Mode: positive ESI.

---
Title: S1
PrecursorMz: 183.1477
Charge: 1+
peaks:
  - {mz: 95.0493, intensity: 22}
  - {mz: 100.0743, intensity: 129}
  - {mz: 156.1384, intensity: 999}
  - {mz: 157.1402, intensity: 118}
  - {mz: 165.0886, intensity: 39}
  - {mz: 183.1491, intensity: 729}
Ion C10H19N2O+, likely [M+H]+ of C10H18N2O; structure open. Elutes at 194 s.
Annotated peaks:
- m/z 183.1491 C10H19N2O+ precursor
- m/z 156.1384 C9H18NO+ (HCN lost)
- m/z 100.0743 C5H10NO+ (C5H9N lost)

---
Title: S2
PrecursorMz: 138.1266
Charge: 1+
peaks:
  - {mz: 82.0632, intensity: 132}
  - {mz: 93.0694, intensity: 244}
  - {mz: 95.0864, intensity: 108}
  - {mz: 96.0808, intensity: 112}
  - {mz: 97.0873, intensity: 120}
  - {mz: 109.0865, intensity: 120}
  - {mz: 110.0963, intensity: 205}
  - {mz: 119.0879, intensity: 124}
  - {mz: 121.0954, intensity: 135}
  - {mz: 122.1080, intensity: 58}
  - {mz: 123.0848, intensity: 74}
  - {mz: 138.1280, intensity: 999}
Ion C9H16N+, likely [M+H]+ of C9H15N; structure open. Elutes at 280 s.
Possible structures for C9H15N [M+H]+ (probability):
- Triallylamine, C=CCN(CC=C)CC=C: 44%
- something else: 56%
Annotated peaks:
- m/z 138.1280 C9H16N+ precursor
- m/z 110.0963 C7H12N+ (C2H4 lost)
- m/z 96.0808 C6H10N+ (C3H6 lost)
- m/z 95.0864 C7H11+ (C2H5N lost)
- m/z 93.0694 C7H9+ (C2H7N lost)

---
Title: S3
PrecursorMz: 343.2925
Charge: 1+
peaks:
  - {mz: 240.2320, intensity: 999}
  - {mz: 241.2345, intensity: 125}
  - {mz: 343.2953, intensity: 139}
Ion formula C19H39N2O3+; adduct and structure open. Likely class: Carboxylic acids and derivatives. Elutes at 280 s.
Annotated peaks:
- m/z 343.2953 C19H39N2O3+ precursor
- m/z 240.2320 C15H30NO+

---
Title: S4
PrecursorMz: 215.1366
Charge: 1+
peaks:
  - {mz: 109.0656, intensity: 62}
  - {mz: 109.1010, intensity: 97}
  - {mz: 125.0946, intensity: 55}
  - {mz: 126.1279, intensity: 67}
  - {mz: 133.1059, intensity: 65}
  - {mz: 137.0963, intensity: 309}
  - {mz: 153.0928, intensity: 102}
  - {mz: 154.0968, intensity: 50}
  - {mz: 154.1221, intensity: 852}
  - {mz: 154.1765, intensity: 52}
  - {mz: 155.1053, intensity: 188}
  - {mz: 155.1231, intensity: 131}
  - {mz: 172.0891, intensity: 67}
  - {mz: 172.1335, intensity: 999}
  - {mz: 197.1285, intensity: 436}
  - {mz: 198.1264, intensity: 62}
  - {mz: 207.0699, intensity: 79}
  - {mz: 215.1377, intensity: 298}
Ion C10H19N2O3+, likely [M+H]+ of C10H18N2O3; structure open. Elutes at 155 s.
Possible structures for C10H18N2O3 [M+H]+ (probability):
- Dethiobiotin, CC1NC(=O)NC1CCCCCC(=O)O: 38%
- 2-[1-[(carbamoylamino)methyl]cyclohexyl]acetic acid, NC(=O)NCC1(CC(=O)O)CCCCC1: 16%
- something else: 46%
Annotated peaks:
- m/z 215.1377 C10H19N2O3+ precursor
- m/z 197.1285 C10H17N2O2+ (H2O lost)
- m/z 172.1335 C9H18NO2+ (HNCO lost)
- m/z 155.1053 C9H15O2+ (CH4N2O lost)
- m/z 154.1221 C9H16NO+ (CH3NO2 lost)
- m/z 153.0928 C9H13O2+ (CH6N2O lost)
- m/z 137.0963 C9H13O+ (CH6N2O2 lost)
- m/z 126.1279 C8H16N+ (C2H3NO3 lost)
- m/z 125.0946 C8H13O+ (C2H6N2O2 lost)
- m/z 109.1010 C8H13+
- m/z 109.0656 C7H9O+

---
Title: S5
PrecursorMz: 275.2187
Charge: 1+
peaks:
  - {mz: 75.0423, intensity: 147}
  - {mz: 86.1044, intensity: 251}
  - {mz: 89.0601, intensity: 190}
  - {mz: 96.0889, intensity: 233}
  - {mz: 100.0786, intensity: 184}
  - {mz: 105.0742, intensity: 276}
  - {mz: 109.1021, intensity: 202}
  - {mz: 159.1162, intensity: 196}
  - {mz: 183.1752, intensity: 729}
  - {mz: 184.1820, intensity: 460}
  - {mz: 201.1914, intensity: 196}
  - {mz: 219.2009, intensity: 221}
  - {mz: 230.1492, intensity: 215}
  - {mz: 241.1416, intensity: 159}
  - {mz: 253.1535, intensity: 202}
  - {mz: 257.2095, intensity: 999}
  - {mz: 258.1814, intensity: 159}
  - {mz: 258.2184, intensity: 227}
[M+H]+ of MG 12:0, C15H30O4. Elutes at 348 s.
Annotated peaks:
- m/z 257.2095 C15H29O3+ (H2O lost)
- m/z 183.1752 C12H23O+ (C3H8O3 lost)
- m/z 159.1162 C12H15+
- m/z 109.1021 C8H13+
- m/z 75.0423 C3H7O2+

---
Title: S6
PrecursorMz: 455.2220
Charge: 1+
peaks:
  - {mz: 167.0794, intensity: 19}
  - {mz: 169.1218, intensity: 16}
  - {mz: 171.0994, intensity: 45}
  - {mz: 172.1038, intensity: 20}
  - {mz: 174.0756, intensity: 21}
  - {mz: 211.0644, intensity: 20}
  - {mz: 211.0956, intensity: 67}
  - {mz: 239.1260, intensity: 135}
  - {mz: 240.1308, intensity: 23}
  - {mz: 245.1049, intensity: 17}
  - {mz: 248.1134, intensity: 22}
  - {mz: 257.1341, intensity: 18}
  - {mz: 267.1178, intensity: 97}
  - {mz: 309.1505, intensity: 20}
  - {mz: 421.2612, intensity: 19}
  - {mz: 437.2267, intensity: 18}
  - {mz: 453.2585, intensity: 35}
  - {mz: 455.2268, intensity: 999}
Best ion formula, uncertain: C21H36NaO9+. Elutes at 256 s.
Annotated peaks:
- m/z 455.2268 C21H36NaO9+ precursor
- m/z 267.1178 C12H20NaO5+
- m/z 257.1341 C11H22NaO5+
- m/z 245.1049 C11H17O6+
- m/z 171.0994 C7H16NaO3+

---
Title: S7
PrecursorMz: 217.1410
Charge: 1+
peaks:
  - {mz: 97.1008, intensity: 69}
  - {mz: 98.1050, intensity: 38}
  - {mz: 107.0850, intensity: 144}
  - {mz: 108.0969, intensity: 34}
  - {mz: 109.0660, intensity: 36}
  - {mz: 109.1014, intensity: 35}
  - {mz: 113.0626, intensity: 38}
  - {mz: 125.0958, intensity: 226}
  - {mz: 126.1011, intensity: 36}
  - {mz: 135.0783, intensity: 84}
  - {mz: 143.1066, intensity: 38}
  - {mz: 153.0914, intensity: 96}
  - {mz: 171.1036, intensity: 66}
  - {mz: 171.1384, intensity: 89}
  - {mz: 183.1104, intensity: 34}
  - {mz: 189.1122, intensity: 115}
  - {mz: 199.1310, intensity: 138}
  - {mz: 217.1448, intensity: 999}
Ion C11H21O4+, likely [M+H]+ of C11H20O4; structure open. Elutes at 256 s.
Possible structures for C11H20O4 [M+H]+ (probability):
- azelaic acid monoethyl ester, CCOC(=O)CCCCCCCC(=O)O: 54%
- Undecanedioic acid, O=C(O)CCCCCCCCCC(=O)O: 3%
- something else: 43%
Annotated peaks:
- m/z 217.1448 C11H21O4+ precursor
- m/z 199.1310 C11H19O3+ (H2O lost)
- m/z 189.1122 C9H17O4+ (C2H4 lost)
- m/z 171.1384 C10H19O2+ (CH2O2 lost)
- m/z 171.1036 C9H15O3+ (C2H6O lost)
- m/z 153.0914 C9H13O2+ (C2H8O2 lost)
- m/z 143.1066 C8H15O2+ (C3H6O2 lost)
- m/z 125.0958 C8H13O+ (C3H8O3 lost)
- m/z 109.1014 C8H13+
- m/z 109.0660 C7H9O+
- m/z 107.0850 C8H11+
- m/z 97.1008 C7H13+

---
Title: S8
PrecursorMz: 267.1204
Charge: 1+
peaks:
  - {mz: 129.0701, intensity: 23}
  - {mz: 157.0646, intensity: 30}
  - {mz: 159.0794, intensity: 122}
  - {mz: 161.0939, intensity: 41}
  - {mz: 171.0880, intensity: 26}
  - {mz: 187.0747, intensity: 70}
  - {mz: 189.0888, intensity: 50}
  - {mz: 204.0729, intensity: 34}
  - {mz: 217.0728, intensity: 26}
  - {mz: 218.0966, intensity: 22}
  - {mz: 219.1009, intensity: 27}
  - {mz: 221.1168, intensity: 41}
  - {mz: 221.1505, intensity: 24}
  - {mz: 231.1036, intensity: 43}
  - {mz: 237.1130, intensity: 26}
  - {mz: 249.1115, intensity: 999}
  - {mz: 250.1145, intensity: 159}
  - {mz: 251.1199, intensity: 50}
Ion C14H19O5+, likely [M+H]+ of C14H18O5; structure open. Elutes at 163 s.
Annotated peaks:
- m/z 249.1115 C14H17O4+ (H2O lost)
- m/z 231.1036 C14H15O3+ (2 H2O lost)
- m/z 221.1168 C13H17O3+ (CH2O2 lost)
- m/z 187.0747 C12H11O2+ (C2H8O3 lost)
- m/z 159.0794 C11H11O+

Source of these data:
Organism or sample type: Homo sapiens
Instrument: maXis
Clinical group: healthy
Method: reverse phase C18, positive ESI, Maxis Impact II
Material: skin swab, upper back
Time: Week 3
Title: Lululemon clothes study
MassIVE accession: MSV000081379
